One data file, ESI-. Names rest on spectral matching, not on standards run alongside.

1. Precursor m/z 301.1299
- MAJOR [above 30% of base peak]: 197.1181 [C11H17O3-] 153.1279 [C10H17O-] 59.0126
- MODERATE [10-30%]: 259.1191 [C12H19O6- loss of C2H2O] 75.0076 301.1297 [precursor]
- MINOR [below 10%]: 69.0334 71.0491 241.1083 [C12H17O5- loss of C2H4O2] 198.1214 183.1024 [C10H15O3-] 154.1315 139.1122 285.0416 72.9919 151.1125 87.0442 209.1181 139.0032 213.1129 142.0162 260.1229 83.0490 57.0333 85.0286 137.0967 71.0128 257.1308
Ion C14H21O7-, likely [M-H]- of C14H22O7; structure open. (p = 0.95). CE 27.5.

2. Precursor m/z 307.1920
- MAJOR [above 30% of base peak]: 289.1815 [C18H25O3- loss of H2O] 307.1921 [precursor]
- MODERATE [10-30%]: 245.1914 [C17H25O- loss of CH2O3] 185.1178 191.1437 [C13H19O-]
- MINOR [below 10%]: 163.1122 125.0965 207.1027 [C12H15O3-] 290.1850 225.1137 [C12H17O4- loss of C6H10] 123.0443 137.0965 271.1716 57.0333 97.0285 81.0335 59.0126 149.0602 123.0811 181.1233 246.1941 109.0649 141.1279 95.0492 97.0648 163.0757 179.1074 217.1594
Composition C18H27O4-; not identified further. (p = 1.00). CE 27.5.

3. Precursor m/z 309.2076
- MAJOR [above 30% of base peak]: 309.2076 [precursor] 291.1971 [C18H27O3- loss of H2O]
- MODERATE [10-30%]: 209.1544 [C13H21O2-] 171.1022 [C9H15O3-] 152.0838 [C9H12O2-•] 151.0756
- MINOR [below 10%]: 292.2010 197.1178 [C11H17O3-] 247.2077 [C17H27O- loss of CH2O3] 151.0399 [C8H7O3-] 165.1282 [C11H17O-] 97.0286 163.1124 [C11H15O-] 265.1812 [C16H25O3- loss of C2H4O] 273.1859 [C18H25O2- loss of 2 H2O] 181.1225 137.0965 252.1002 111.0807 185.1180 125.0964 223.1339 179.1432 184.0734 99.0075 119.0854 59.0126 211.1340
Composition C18H29O4-; not identified further. (p = 1.00). CE 27.5.

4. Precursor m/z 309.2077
- MAJOR [above 30% of base peak]: 309.2078 [precursor] 291.1972 [C18H27O3- loss of H2O]
- MINOR [below 10%]: 181.1229 [C11H17O2-] 211.1336 [C12H19O3- loss of C6H10O] 247.2070 [C17H27O- loss of CH2O3] 292.2017 165.1281 [C11H17O-] 273.1870 [C18H25O2- loss of 2 H2O] 167.1435 113.0962 240.1376 193.1229 [C12H17O2-] 221.1548 [C14H21O2- loss of C4H8O2] 97.0648 183.1387 195.1388 281.2132 59.0125 141.0914 115.0753 57.0332 70.9470 125.0599 126.0684 167.1071 139.1126 111.0808 163.1123
Composition C18H29O4-; not identified further. (p = 0.99). CE 27.5.

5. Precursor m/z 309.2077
- MAJOR [above 30% of base peak]: 309.2076 [precursor] 251.1656 [C15H23O3- loss of C3H6O] 291.1973 [C18H27O3- loss of H2O]
- MODERATE [10-30%]: 223.1705 [C14H23O2- loss of C4H6O2] 211.1339 [C12H19O3- loss of C6H10O] 233.1551 [C15H21O2- loss of C3H8O2] 195.1387 [C12H19O2-]
- MINOR [below 10%]: 252.1691 221.1548 [C14H21O2- loss of C4H8O2] 59.0126 71.0490 207.1751 [C14H23O-] 185.1174 273.1875 207.1391 292.2008 97.0283 97.0648 121.1017 57.0332 69.0333 224.1741 125.0962 171.1028 235.1695 111.0806 223.1487 234.1573
Composition C18H29O4-; not identified further. (p = 1.00). CE 27.5.

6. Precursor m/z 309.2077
- MAJOR [above 30% of base peak]: 309.2077 [precursor] 291.1973 [C18H27O3- loss of H2O] 97.0285
- MODERATE [10-30%]: 251.1656 [C15H23O3- loss of C3H6O] 171.1022 [C9H15O3-]
- MINOR [below 10%]: 137.0964 195.1389 [C12H19O2-] 223.1704 [C14H23O2- loss of C4H6O2] 69.0335 233.1546 [C15H21O2- loss of C3H8O2] 292.2012 211.1341 [C12H19O3- loss of C6H10O] 239.1289 [C13H19O4- loss of C5H10] 273.1871 [C18H25O2- loss of 2 H2O] 85.0284 247.2071 [C17H27O- loss of CH2O3] 221.1187 [C13H17O3- loss of C5H12O] 221.1542 57.0332 71.0492 83.0490 183.1393 [C11H19O2-] 177.1278 59.0126 193.1230 [C12H17O2-] 252.1696 109.0649 151.1122
Composition C18H29O4-; not identified further. (p = 1.00). CE 27.5.

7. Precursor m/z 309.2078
- MAJOR [above 30% of base peak]: 197.1181 [C11H17O3-] 309.2079 [precursor]
- MODERATE [10-30%]: 111.0806 291.1973 [C18H27O3- loss of H2O]
- MINOR [below 10%]: 211.1342 [C12H19O3- loss of C6H10O] 169.1227 263.2026 [C17H27O2- loss of CH2O2] 198.1211 199.1333 265.1819 127.0755 181.1236 227.1288 273.1874 151.1129 153.1275 292.2029 73.0284 109.0650 171.1025 69.0336 153.0924 57.0331 58.0043 59.0124 107.1340 130.8498
Composition C18H29O4-; not identified further. (p = 1.00). CE 27.5.

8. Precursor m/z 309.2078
- MAJOR [above 30% of base peak]: 197.1181 [C11H17O3-] 309.2078 [precursor] 111.0807
- MODERATE [10-30%]: 291.1973 [C18H27O3- loss of H2O]
- MINOR [below 10%]: 211.1342 [C12H19O3- loss of C6H10O] 169.1231 [C10H17O2-] 198.1218 70.0341 263.2029 [C17H27O2- loss of CH2O2] 273.1871 265.1813 199.1332 209.1556 153.1281 127.0757 181.1232 227.1292 251.1654 69.0336 183.1385 212.1364 109.0653 59.0127 292.2016 112.0835 151.1120 225.1491 233.1543
Composition C18H29O4-; not identified further. (p = 1.00). CE 27.5.

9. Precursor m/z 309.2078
- MAJOR [above 30% of base peak]: 171.1023 [C9H15O3-] 309.2078 [precursor] 137.0966 [C9H13O-] 291.1975 [C18H27O3- loss of H2O]
- MODERATE [10-30%]: 185.1179 [C10H17O3-] 119.0859 197.1181 [C11H17O3-] 273.1868 [C18H25O2- loss of 2 H2O]
- MINOR [below 10%]: 213.1136 [C11H17O4- loss of C7H12] 201.1132 [C10H17O4-] 125.0963 69.0334 111.0805 183.1022 [C10H15O3-] 59.0126 172.1056 225.1501 [C13H21O3- loss of C5H8O] 211.1343 127.1122 292.2000 229.1958 167.1073 57.0332 155.1068 135.0805 209.1555 169.1233 58.0049
Composition C18H29O4-; not identified further. (p = 1.00). CE 27.5.

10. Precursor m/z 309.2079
- MAJOR [above 30% of base peak]: 291.1971 [C18H27O3- loss of H2O] 309.2076 [precursor] 59.0128
- MODERATE [10-30%]: 209.1546 [C13H21O2-] 183.1386 [C11H19O2-] 185.1179 [C10H17O3-] 211.1339 [C12H19O3- loss of C6H10O] 197.1180 [C11H17O3-] 121.1012 171.1021 [C9H15O3-] 125.0965 111.0806 97.0647 151.0757 247.2071 [C17H27O- loss of CH2O3] 152.0833
- MINOR [below 10%]: 209.1180 [C12H17O3-] 292.2003 181.1230 [C11H17O2-] 57.0334 167.1076 [C10H15O2-] 119.0858 153.1269 275.2017 179.1070 71.0128 195.1390 [C12H19O2-] 69.0332
Composition C18H29O4-; not identified further. (p = 0.99). CE 27.5.

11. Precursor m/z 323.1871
- MAJOR [above 30% of base peak]: 305.1766 [C18H25O4- loss of H2O] 97.0649 279.1609 [C16H23O4- loss of C2H4O] 125.0964 59.0126 109.0650 207.1023 [C12H15O3-] 225.1132 [C12H17O4- loss of C6H10O] 161.0602 [C10H9O2-]
- MODERATE [10-30%]: 135.0808 287.1656 [C18H23O3- loss of 2 H2O] 323.1891 [precursor] 163.1126 [C11H15O-]
- MINOR [below 10%]: 306.1803 181.1229 [C11H17O2-] 97.0286 261.1496 [C16H21O3- loss of C2H6O2] 223.1342 [C13H19O3-] 277.1817 [C17H25O3- loss of CH2O2] 209.1181 [C12H17O3-] 225.0919 [C15H13O2- loss of C3H14O3] 57.0332 83.0492 185.1180 [C10H17O3-] 243.1752 [C17H23O- loss of CH4O4] 280.1631 80.0256 91.0542
Composition C18H27O5-; not identified further. (p = 1.00). CE 27.5.

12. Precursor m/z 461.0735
- MAJOR [above 30% of base peak]: 285.0411 [C15H9O6-]
- MODERATE [10-30%]: 461.0736 [precursor] 133.0288
- MINOR [below 10%]: 286.0447 151.0031 71.0128 175.0396 [C10H7O3-] 85.0284 59.0127 199.0400 [C12H7O3-] 107.0129 149.0240 [C8H5O3-] 113.0237 [C5H5O3-] 63.0228 99.0078 217.0503 [C12H9O4-] 87.0076 109.0287 241.0500 65.0021 121.0290 [C7H5O2-] 201.0191
[M-H]- of Luteolin 7-glucuronide (C21H18O12); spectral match. O=C(O)C1OC(Oc2cc(O)c3c(=O)cc(-c4ccc(O)c(O)c4)oc3c2)C(O)C(O)C1O Alternative with the same formula: Luteolin 3'-o-glucuronide (O=C(O)C1OC(Oc2cc(-c3cc(=O)c4c(O)cc(O)cc4o3)ccc2O)C(O)C(O)C1O). CE 27.5.

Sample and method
Source given for the study: Causonis japonica
Acquired on: Q Exactive
Data set: Reference metabolome of Causonis japonica, several tissues, redundant spectra removed
